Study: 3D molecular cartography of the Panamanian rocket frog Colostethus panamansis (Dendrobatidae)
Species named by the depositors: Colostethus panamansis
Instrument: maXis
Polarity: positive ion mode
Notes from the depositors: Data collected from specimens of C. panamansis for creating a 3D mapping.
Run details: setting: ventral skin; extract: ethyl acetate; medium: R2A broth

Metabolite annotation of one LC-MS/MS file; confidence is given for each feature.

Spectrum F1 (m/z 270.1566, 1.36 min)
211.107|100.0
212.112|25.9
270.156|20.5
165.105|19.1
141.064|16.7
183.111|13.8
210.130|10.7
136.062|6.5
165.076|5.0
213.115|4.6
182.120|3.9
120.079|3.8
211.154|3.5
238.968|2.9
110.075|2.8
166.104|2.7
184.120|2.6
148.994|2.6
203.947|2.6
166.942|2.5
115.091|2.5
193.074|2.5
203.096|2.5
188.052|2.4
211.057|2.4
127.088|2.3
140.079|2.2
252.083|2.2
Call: Likely formula C11H19N5O3 ([M+H]+, ion C11H20N5O3+). Class: Carboxylic acids and derivatives.
Peak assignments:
  136.062 = C5H6N5+ (C6H14O3 lost)
  165.076 = C7H9N4O+ (C4H11NO2 lost)
  211.107 = C10H15N2O3+ (CH5N3 lost)
  270.156 = C11H20N5O3+ (precursor)
Candidates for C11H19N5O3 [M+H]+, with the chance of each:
  0.15 N=C(N)NCCCC1NC(=O)C2CC(O)CN2C1=O (in silico)
  0.03 NC(N)=NCCCC1NC2CCC(C(=O)O)N2C1=O (in silico)
  0.82 none of these

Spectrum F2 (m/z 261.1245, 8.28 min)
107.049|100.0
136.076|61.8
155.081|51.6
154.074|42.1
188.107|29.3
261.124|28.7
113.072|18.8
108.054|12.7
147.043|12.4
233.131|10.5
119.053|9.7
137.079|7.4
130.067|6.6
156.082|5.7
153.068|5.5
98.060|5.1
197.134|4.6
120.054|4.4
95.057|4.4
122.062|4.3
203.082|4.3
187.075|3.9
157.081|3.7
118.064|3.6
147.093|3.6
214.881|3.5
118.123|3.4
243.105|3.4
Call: [M+H]+ of C14H16N2O3. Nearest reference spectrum cyclo(tyrosyl-prolyl), O=C1C(Cc2ccc(O)cc2)N=C(O)C2CCCN12; the fit is partial, so an isomer is as likely. Class: Organic acids and derivatives > Carboxylic acids and derivatives.
Peak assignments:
  98.060 = C5H8NO+ (C9H9NO2 lost)
  107.049 = C7H7O+ (C7H10N2O2 lost)
  113.072 = C5H9N2O+ (C9H8O2 lost)
  118.064 = C8H8N+ (C6H9NO3 lost)
  136.076 = C8H10NO+ (C6H7NO2 lost)
  147.043 = C9H7O2+ (C5H10N2O lost)
  153.068 = C12H9+ (C2H8N2O3 lost)
  155.081 = C7H11N2O2+ (C7H6O lost)
  188.107 = C12H14NO+ (C2H3NO2 lost)
  233.131 = C13H17N2O2+ (CO lost)
  261.124 = C14H17N2O3+ (precursor)

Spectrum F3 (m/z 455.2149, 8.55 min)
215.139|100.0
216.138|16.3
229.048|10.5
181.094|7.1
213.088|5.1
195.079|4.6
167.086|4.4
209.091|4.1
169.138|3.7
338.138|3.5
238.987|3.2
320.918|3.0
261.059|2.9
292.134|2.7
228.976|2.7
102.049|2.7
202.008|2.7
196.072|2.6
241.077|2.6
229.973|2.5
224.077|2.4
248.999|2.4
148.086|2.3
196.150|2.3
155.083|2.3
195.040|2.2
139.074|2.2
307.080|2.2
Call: Likely formula C20H30N4O8 ([M+H]+, ion C20H31N4O8+). Class: Polypeptides.
Peak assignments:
  167.086 = C13H11+
  181.094 = C4H13N4O4+
  195.079 = C14H11O+
  209.091 = C10H13N2O3+
  213.088 = C9H13N2O4+
  215.139 = C10H19N2O3+
  216.138 = C14H18NO+
Candidates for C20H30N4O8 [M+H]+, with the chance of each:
  0.22 CC(C)C(NC(=O)C1CCCN1C(=O)C(CCC(=O)O)NC(=O)C1CCC(=O)N1)C(=O)O (in silico)
  0.78 none of these

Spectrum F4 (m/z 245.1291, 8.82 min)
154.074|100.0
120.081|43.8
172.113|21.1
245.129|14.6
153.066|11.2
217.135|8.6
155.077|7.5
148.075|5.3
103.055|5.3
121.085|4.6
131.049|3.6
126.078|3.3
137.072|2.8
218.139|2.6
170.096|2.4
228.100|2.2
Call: Composition C14H17N2O2+; not identified further. Class: Carboxylic acids and derivatives.
Peak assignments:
  103.055 = C8H7+ (C6H10N2O2 lost)
  120.081 = C8H10N+ (C6H7NO2 lost)
  148.075 = C9H10NO+ (C5H7NO lost)
  153.066 = C7H9N2O2+ (C7H8 lost)
  172.113 = C12H14N+ (C2H3NO2 lost)
  217.135 = C13H17N2O+ (CO lost)
  245.129 = C14H17N2O2+ (precursor)

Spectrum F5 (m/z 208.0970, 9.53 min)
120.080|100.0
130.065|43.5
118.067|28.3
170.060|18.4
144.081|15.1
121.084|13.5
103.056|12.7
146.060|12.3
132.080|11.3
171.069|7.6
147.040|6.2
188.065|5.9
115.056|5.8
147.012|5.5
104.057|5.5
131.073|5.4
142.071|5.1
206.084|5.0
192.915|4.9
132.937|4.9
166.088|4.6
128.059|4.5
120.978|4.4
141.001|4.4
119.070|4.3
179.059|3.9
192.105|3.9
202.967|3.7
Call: Likely formula C11H13NO3 ([M+H]+, ion C11H14NO3+).
Peak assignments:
  115.056 = C9H7+ (C2H7NO3 lost)
  118.067 = C8H8N+ (C3H6O3 lost)
  120.080 = C8H10N+ (C3H4O3 lost)
  130.065 = C9H8N+ (C2H6O3 lost)
  132.080 = C9H10N+ (C2H4O3 lost)
  144.081 = C10H10N+ (CH2O2 + H2O lost)
  146.060 = C9H8NO+ (C2H6O2 lost)

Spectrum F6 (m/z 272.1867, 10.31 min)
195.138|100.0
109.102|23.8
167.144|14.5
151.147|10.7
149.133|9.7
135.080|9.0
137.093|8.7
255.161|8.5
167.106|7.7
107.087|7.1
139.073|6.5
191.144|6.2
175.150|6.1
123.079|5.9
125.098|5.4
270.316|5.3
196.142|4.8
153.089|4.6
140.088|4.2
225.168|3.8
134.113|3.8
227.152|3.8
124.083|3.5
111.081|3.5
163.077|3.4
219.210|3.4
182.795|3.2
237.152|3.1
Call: Composition C14H26NO4+; not identified further. This ion alone may not settle the call.
Peak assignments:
  107.087 = C8H11+ (C6H15NO4 lost)
  109.102 = C8H13+ (C6H13NO4 lost)
  123.079 = C8H11O+ (C6H15NO3 lost)
  135.080 = C9H11O+ (C5H15NO3 lost)
  149.133 = C11H17+ (C3H9NO4 lost)
  151.147 = C11H19+ (C3H7NO4 lost)
  167.106 = C10H15O2+ (C4H11NO2 lost)
  167.144 = C11H19O+ (C3H7NO3 lost)
  191.144 = C13H19O+ (CH7NO3 lost)
  195.138 = C12H19O2+ (C2H7NO2 lost)
  255.161 = C14H23O4+ (NH3 lost)

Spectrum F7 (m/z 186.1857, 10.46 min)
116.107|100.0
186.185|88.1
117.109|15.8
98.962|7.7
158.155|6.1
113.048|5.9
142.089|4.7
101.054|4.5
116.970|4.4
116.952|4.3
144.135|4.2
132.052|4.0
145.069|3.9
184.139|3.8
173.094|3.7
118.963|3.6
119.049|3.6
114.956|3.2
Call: Likely formula C11H23NO ([M+H]+, ion C11H24NO+).
Peak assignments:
  116.107 = C6H14NO+ (C5H10 lost)
  158.155 = C9H20NO+ (C2H4 lost)
  186.185 = C11H24NO+ (precursor)
Candidates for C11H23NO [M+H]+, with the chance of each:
  0.31 N-pentylhexanamide, CCCCCNC(=O)CCCCC
  0.03 4-methyl-N-pentylpentanamide, CCCCCNC(=O)CCC(C)C
  0.66 none of these

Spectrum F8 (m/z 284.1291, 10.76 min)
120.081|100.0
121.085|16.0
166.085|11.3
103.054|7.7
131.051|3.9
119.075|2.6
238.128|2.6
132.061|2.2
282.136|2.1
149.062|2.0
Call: Level 3: C17H17NO3 | [M+H]+ | O=C(Cc1ccccc1)NC(Cc1ccccc1)C(=O)O or isomer. Compound class: Carboxylic acids and derivatives.
Peak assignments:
  103.054 = C8H7+ (C9H11NO3 lost)
  120.081 = C8H10N+ (C9H8O3 lost)
  131.051 = C9H7O+ (C8H11NO2 lost)
  166.085 = C9H12NO2+ (C8H6O lost)

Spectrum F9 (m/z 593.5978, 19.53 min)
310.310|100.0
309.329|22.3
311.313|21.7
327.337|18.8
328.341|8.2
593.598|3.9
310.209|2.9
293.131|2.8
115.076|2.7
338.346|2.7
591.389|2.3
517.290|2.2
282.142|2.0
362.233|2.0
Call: Likely formula C38H76N2O2 ([M+H]+, ion C38H77N2O2+). Class: Fatty Acyls.
Peak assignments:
  309.329 = C20H41N2+
  310.310 = C20H40NO+
  327.337 = C20H43N2O+
  593.598 = C38H77N2O2+ (precursor)
Candidates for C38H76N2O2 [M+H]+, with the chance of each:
  0.61 CCCCCCCCCCCCCCCCCC(=O)NCCNC(=O)CCCCCCCCCCCCCCCCC
  0.39 none of these

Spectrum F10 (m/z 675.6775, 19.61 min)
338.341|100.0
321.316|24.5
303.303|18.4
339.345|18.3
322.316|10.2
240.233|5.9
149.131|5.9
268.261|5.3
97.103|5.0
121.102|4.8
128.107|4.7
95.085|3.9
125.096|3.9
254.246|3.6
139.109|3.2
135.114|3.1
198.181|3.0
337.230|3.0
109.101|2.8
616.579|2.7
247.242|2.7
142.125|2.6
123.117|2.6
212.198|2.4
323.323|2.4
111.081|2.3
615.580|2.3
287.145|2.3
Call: Composition C44H87N2O2+; not identified further. Class: Fatty Acyls.
Peak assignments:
  121.102 = C9H13+
  128.107 = C7H14NO+
  240.233 = C15H30NO+
  268.261 = C17H34NO+
  321.316 = C22H41O+
  338.341 = C22H44NO+
